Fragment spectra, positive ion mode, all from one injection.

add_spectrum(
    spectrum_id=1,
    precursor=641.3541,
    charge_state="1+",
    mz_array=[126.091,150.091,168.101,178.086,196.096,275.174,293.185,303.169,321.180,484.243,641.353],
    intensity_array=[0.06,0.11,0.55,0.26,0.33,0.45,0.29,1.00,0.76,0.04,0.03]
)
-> Composition C34H49N4O8+; not identified further. This ion alone may not settle the call. Confidence 0.92. RT = 315 s.
Annotated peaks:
  126.091 C7H12NO+
  150.091 C9H12NO+
  168.101 C9H14NO2+
  178.086 C10H12NO2+
  196.096 C10H14NO3+
  275.174 C16H23N2O2+
  293.185 C16H25N2O3+
  303.169 C17H23N2O3+
  321.180 C17H25N2O4+
  641.353 C34H49N4O8+ (precursor)

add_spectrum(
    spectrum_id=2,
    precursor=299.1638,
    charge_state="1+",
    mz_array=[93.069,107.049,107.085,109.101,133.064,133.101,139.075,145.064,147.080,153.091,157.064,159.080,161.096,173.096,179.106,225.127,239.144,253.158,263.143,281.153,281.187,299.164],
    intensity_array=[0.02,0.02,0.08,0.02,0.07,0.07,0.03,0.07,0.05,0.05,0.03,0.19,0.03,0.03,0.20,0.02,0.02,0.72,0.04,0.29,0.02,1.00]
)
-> Composition C19H23O3+; not identified further. Confidence 1.00. RT = 400 s.
Annotated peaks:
  107.085 C8H11+
  133.064 C9H9O+
  133.101 C10H13+
  145.064 C10H9O+
  147.080 C10H11O+
  153.091 C9H13O2+
  159.080 C11H11O+
  161.096 C11H13O+
  179.106 C11H15O2+
  253.158 C18H21O+ (loss of CH2O2)
  263.143 C19H19O+ (loss of 2 H2O)
  281.153 C19H21O2+ (loss of H2O)
  299.164 C19H23O3+ (precursor)

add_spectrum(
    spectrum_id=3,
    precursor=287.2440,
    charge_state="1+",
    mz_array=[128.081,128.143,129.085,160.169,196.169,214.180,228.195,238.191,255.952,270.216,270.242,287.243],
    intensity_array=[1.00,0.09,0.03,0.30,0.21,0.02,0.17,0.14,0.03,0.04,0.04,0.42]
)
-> C14H31N4O2+; most likely C14H30N4O2 as [M+H]+. No structure assigned. Confidence 0.95. RT = 307 s.
Annotated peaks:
  128.081 C5H10N3O+
  128.143 C8H18N+
  160.169 C9H22NO+
  196.169 C12H22NO+ (loss of C2H9N3O)
  228.195 C13H26NO2+ (loss of CH5N3)
  238.191 C13H24N3O+ (loss of CH7NO)
  287.243 C14H31N4O2+ (precursor)

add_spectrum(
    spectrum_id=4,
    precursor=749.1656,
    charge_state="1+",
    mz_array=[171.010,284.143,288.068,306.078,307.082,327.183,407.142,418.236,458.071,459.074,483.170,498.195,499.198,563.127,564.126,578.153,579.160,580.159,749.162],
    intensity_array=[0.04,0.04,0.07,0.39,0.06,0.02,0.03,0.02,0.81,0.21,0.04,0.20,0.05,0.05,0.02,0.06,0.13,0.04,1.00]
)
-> Composition C37H37N2O9S3+; not identified further. Class: Benzene and substituted derivatives. Confidence 1.00. RT = 307 s.
Annotated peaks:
  171.010 C7H7O3S+
  288.068 C15H14NO3S+
  306.078 C15H16NO4S+
  458.071 C22H20NO6S2+
  498.195 C30H30N2O3S+•
  579.160 C30H31N2O6S2+
  749.162 C37H37N2O9S3+ (precursor)

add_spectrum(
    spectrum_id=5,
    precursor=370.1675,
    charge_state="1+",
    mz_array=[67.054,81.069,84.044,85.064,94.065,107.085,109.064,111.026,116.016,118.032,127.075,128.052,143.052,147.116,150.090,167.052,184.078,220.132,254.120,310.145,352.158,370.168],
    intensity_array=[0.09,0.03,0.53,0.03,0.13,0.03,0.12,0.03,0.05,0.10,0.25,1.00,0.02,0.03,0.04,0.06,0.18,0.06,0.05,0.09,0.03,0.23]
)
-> C18H28NO5S+; most likely C18H27NO5S as [M+H]+. No structure assigned. Confidence 0.84. RT = 323 s.
Annotated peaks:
  67.054 C5H7+
  84.044 C4H6NO+
  94.065 C6H8N+
  109.064 C7H9O+
  116.016 C4H6NOS+
  118.032 C4H8NOS+
  127.075 C7H11O2+
  128.052 C6H10NS+
  167.052 C9H11OS+
  184.078 C9H14NOS+
  220.132 C13H18NO2+
  254.120 C13H20NO2S+
  310.145 C16H24NO3S+ (loss of C2H4O2)
  370.168 C18H28NO5S+ (precursor)

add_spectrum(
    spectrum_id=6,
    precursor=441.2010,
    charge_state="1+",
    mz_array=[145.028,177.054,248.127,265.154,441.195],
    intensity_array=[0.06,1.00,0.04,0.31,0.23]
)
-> Level 3: C24H28N2O6 | [M+H]+ | Diferuloyl putrescine or isomer | COc1cc(C=CC(=O)NCCCCNC(=O)C=Cc2ccc(O)c(OC)c2)ccc1O. Class: Benzenoids / Phenols. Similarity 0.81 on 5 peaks. RT = 326 s.
Annotated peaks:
  145.028 C9H5O2+
  177.054 C10H9O3+
  248.127 C14H18NO3+
  265.154 C14H21N2O3+
  441.195 C24H29N2O6+ (precursor)

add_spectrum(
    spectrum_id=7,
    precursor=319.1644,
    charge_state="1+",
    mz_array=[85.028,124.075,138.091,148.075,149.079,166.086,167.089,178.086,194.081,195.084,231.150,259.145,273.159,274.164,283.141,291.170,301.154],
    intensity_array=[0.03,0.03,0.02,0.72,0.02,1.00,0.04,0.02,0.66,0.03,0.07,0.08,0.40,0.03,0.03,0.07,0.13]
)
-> C17H23N2O4+; most likely C17H22N2O4 as [M+H]+. No structure assigned. Confidence 0.94. RT = 299 s.
Annotated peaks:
  148.075 C9H10NO+
  166.086 C9H12NO2+
  194.081 C10H12NO3+
  273.159 C16H21N2O2+ (loss of CH2O2)
  291.170 C16H23N2O3+ (loss of CO)
  301.154 C17H21N2O3+ (loss of H2O)

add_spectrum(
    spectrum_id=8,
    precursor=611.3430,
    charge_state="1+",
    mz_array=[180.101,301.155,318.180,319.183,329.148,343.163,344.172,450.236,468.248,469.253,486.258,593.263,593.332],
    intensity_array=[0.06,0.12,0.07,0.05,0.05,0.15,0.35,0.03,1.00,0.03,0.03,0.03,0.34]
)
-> C33H47N4O7+; most likely C33H46N4O7 as [M+H]+. No structure assigned. Class: Tetrapyrroles and derivatives. Confidence 0.92. RT = 312 s.
Annotated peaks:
  180.101 C10H14NO2+
  318.180 C17H24N3O3+
  329.148 C18H21N2O4+
  343.163 C19H23N2O4+
  344.172 C19H24N2O4+•
  468.248 C26H34N3O5+
  593.332 C33H45N4O6+ (loss of H2O)

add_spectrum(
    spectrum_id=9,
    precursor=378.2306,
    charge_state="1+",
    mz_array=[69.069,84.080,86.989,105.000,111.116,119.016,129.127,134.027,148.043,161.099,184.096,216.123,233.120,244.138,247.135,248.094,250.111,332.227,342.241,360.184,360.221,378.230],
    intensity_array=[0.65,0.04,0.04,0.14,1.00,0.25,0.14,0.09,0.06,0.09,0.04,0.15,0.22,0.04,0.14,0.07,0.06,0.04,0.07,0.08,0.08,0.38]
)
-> C18H36NO5S+; most likely C18H35NO5S as [M+H]+. No structure assigned. Class: Carboxylic acids and derivatives. Confidence 0.93. RT = 368 s.
Annotated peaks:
  69.069 C5H9+
  86.989 C3H3OS+
  105.000 C3H5O2S+
  111.116 C8H15+
  119.016 C4H7O2S+
  129.127 C8H17O+
  134.027 C4H8NO2S+
  148.043 C5H10NO2S+
  161.099 C8H17OS+
  216.123 C10H18NO4+
  233.120 C11H21O3S+
  247.135 C12H23O3S+
  248.094 C10H18NO4S+
  378.230 C18H36NO5S+ (precursor)

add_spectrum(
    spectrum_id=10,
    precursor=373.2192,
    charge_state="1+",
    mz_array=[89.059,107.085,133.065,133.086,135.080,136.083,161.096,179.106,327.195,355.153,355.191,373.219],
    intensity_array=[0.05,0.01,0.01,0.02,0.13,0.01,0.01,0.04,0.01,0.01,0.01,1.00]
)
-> C17H34NaO7+; most likely C17H34O7 as [M+Na]+. No structure assigned. Class: Fatty Acyls. This ion alone may not settle the call. Confidence 0.93. RT = 392 s.
Annotated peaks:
  89.059 C4H9O2+
  107.085 C8H11+
  133.065 C9H9O+
  133.086 C6H13O3+
  135.080 C9H11O+
  161.096 C11H13O+
  179.106 C11H15O2+
  373.219 C17H34NaO7+ (precursor)

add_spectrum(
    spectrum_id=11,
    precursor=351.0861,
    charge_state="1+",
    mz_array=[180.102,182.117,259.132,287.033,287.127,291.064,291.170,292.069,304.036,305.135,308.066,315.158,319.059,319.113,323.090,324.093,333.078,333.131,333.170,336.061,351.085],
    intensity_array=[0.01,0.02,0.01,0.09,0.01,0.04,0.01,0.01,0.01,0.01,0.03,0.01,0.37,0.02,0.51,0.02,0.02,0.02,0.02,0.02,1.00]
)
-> Composition C20H15O6+; not identified further. Confidence 0.99. RT = 308 s.
Annotated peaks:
  291.064 C18H11O4+ (loss of C2H4O2)
  319.059 C19H11O5+ (loss of CH4O)
  323.090 C19H15O5+ (loss of CO)
  351.085 C20H15O6+ (precursor)

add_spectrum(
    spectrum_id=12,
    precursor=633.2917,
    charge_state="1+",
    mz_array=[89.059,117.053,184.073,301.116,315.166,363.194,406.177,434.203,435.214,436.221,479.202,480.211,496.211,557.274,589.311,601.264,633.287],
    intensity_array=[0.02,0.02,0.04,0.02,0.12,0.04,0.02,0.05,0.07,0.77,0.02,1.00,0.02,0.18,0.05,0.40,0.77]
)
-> C34H41N4O8+; most likely C34H40N4O8 as [M+H]+. No structure assigned. Class: Tetrapyrroles and derivatives. Confidence 0.94. RT = 401 s.
Annotated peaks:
  435.214 C27H31O5+
  436.221 C25H30N3O4+
  480.211 C26H30N3O6+
  557.274 C32H37N4O5+ (loss of C2H4O3)
  601.264 C33H37N4O7+ (loss of CH4O)
  633.287 C34H41N4O8+ (precursor)

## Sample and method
Source given for the study: environmental samples
Acquired on: LTQ Orbitrap Elite
Material: seawater or river water
Method: LC-MS/MS positive mode, LTQ Orbitrap Elite
Site: Imperial Beach
Latitude and longitude as deposited: 32.58 N, 117.14 W
Setting: pier ocean water
Extract: PPL solid-phase extraction
Project: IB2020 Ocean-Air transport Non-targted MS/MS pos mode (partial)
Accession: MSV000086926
